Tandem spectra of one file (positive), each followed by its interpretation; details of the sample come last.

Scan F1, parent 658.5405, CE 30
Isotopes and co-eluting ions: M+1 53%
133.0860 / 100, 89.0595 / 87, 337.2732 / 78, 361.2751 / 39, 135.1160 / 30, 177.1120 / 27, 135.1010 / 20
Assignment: Composition C41H72NO5+; not identified further. Likely class: Glycerolipids. (p = 0.98). Retention 13.7 min.
Peak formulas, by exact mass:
- m/z 135.1010 C6H15O3+
- m/z 135.1160 C10H15+
- m/z 337.2732 C21H37O3+
- m/z 361.2751 C26H35N+•

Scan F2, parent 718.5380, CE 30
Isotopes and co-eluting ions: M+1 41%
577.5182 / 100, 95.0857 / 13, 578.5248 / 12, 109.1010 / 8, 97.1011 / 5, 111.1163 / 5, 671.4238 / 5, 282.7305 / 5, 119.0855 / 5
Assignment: PE 34:1, C39H76NO8P, [M+H]+; phosphatidylethanolamine by its class-specific fragments. Retention 13.7 min.
Peak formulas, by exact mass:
- m/z 95.0857 C7H11+
- m/z 97.1011 C7H13+
- m/z 109.1010 C8H13+
- m/z 111.1163 C8H15+
- m/z 119.0855 C9H11+
- m/z 577.5182 C37H69O4+
- m/z 578.5248 C33H73NO4P+

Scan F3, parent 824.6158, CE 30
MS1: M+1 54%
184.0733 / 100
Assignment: Ion C47H87NO8P+, likely [M+H]+ of C47H86NO8P; structure open. (p = 0.99). Retention 13.7 min.
Peak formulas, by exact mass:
- m/z 184.0733 C5H15NO4P+

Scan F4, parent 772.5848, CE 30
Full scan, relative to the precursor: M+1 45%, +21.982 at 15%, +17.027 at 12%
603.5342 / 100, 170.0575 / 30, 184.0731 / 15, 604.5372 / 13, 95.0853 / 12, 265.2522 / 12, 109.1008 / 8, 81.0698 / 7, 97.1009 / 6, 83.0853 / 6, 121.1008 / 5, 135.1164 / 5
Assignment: Ion C43H83NO8P+, likely [M+H]+ of C43H82NO8P; structure open. Likely class: Glycerophospholipids. (p = 0.99). Retention 13.7 min.
Chance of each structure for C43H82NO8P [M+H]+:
- 12% CCCCCCCCC=CCCCCCCCC(=O)OCC(COP(=O)(O)OCCN(C)C)OC(=O)CCCCCCCC=CCCCCCCCC
- 88% other
Peak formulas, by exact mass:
- m/z 81.0698 C6H9+
- m/z 83.0853 C6H11+
- m/z 95.0853 C7H11+
- m/z 97.1009 C7H13+
- m/z 109.1008 C8H13+
- m/z 121.1008 C9H13+
- m/z 135.1164 C10H15+
- m/z 170.0575 C4H13NO4P+
- m/z 184.0731 C5H15NO4P+
- m/z 265.2522 C18H33O+
- m/z 603.5342 C39H71O4+

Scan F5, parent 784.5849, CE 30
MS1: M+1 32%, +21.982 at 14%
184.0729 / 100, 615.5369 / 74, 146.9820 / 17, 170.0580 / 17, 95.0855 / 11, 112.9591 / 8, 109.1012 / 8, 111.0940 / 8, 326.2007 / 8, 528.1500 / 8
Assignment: Ion C44H83NO8P+, likely [M+H]+ of C44H82NO8P; structure open. Likely class: Glycerophospholipids. (p = 0.96). Retention 13.7 min.
Chance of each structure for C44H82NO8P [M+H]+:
- 10% CCCCCC=CCC=CCCCCCCCC(=O)OCC(COP(=O)(O)OCCN(C)C)OC(=O)CCCCCCCCC=CCCCCCCCC (in silico)
- 90% other
Peak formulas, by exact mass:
- m/z 95.0855 C7H11+
- m/z 109.1012 C8H13+
- m/z 170.0580 C4H13NO4P+
- m/z 184.0729 C5H15NO4P+
- m/z 615.5369 C43H69NO+•

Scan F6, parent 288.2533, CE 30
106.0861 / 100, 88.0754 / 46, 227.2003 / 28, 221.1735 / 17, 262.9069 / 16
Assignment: [M+H]+ of C16H33NO3: Lauryl diethanolamide, CCCCCCCCCCCC(=O)N(CCO)CCO, or an isomer much like it. Likely class: Fatty Acyls. (p = 0.98). Retention 13.7 min.
Chance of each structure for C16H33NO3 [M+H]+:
- 16% Lauryl diethanolamide, CCCCCCCCCCCC(=O)N(CCO)CCO
- 84% other
Peak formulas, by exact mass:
- m/z 88.0754 C4H10NO+
- m/z 106.0861 C4H12NO2+
- m/z 227.2003 C14H27O2+ (loss of C2H7NO)

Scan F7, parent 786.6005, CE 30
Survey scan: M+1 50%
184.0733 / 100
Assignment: Composition C44H85NO8P+; not identified further. Likely class: Glycerophospholipids. (p = 1.00). Retention 13.7 min.
Peak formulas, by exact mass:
- m/z 184.0733 C5H15NO4P+

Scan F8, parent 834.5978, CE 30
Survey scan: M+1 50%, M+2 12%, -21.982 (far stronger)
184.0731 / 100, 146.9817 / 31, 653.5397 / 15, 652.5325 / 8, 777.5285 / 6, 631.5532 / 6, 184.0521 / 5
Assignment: Composition C46H86NNaO8P+; not identified further. Another ion of the same compound would help confirm this. (p = 0.97). Retention 13.7 min.
Peak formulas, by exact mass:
- m/z 146.9817 C2H5NaO4P+

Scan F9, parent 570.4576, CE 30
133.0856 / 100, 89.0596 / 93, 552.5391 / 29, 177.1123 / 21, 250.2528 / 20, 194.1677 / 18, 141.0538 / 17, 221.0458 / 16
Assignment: Composition C29H64NO9+; not identified further. Likely class: Organooxygen compounds. (p = 0.97). Retention 13.7 min.
Peak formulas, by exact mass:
- m/z 89.0596 C4H9O2+
- m/z 133.0856 C6H13O3+
- m/z 141.0538 C7H9O3+
- m/z 177.1123 C8H17O4+
- m/z 250.2528 C17H32N+

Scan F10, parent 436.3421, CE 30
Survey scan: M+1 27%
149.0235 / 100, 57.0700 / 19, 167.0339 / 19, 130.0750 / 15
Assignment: Ion C26H46NO4+, likely [M+NH4]+ of C26H42O4; structure open. Likely class: Benzene and substituted derivatives. (p = 0.97). Retention 13.7 min.
Chance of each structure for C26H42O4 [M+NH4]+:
- 10% Dinonyl phthalate, CCCCCCCCCOC(=O)c1ccccc1C(=O)OCCCCCCCCC
- 5% bis(2-ethylheptyl) benzene-1,2-dicarboxylate, CCCCCC(CC)COC(=O)c1ccccc1C(=O)OCC(CC)CCCCC
- 5% Di(2,6-dimethyl-4-heptyl) phthalate, CC(C)CC(CC(C)C)OC(=O)c1ccccc1C(=O)OC(CC(C)C)CC(C)C
- 4% dinonan-2-yl benzene-1,3-dicarboxylate, CCCCCCCC(C)OC(=O)c1cccc(C(=O)OC(C)CCCCCCC)c1
- 76% other
Peak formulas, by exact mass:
- m/z 57.0700 C4H9+
- m/z 149.0235 C8H5O3+
- m/z 167.0339 C8H7O4+

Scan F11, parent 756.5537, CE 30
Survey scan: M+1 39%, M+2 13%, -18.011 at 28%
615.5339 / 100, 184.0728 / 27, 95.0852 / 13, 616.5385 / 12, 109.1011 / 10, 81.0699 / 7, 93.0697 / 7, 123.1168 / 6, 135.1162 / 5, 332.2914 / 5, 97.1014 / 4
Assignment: Composition C42H79NO8P+; not identified further. Likely class: Glycerophospholipids. (p = 1.00). Retention 13.7 min.
Peak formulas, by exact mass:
- m/z 81.0699 C6H9+
- m/z 93.0697 C7H9+
- m/z 95.0852 C7H11+
- m/z 97.1014 C7H13+
- m/z 109.1011 C8H13+
- m/z 123.1168 C9H15+
- m/z 135.1162 C10H15+
- m/z 184.0728 C5H15NO4P+
- m/z 615.5339 C40H71O4+

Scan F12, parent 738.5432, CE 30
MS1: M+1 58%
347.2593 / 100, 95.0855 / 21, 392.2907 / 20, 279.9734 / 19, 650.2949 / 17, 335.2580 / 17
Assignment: Composition C42H77NO7P+; not identified further. Likely class: Glycerophospholipids. (p = 0.98). Retention 13.7 min.
Peak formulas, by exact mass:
- m/z 95.0855 C7H11+
- m/z 335.2580 C21H35O3+
- m/z 347.2593 C25H33N+•
- m/z 392.2907 C20H43NO4P+

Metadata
Organism: Caenorhabditis elegans
Mass spectrometer: Thermo Orbitrap ID-X Tribrid
Method: positive mode lipidomics, C18
Material: whole worms (day 1 adults)
Genotype: wild type
Medium: NGM plates with OP50, 51 mM NaCl
Time: day 1 adult
This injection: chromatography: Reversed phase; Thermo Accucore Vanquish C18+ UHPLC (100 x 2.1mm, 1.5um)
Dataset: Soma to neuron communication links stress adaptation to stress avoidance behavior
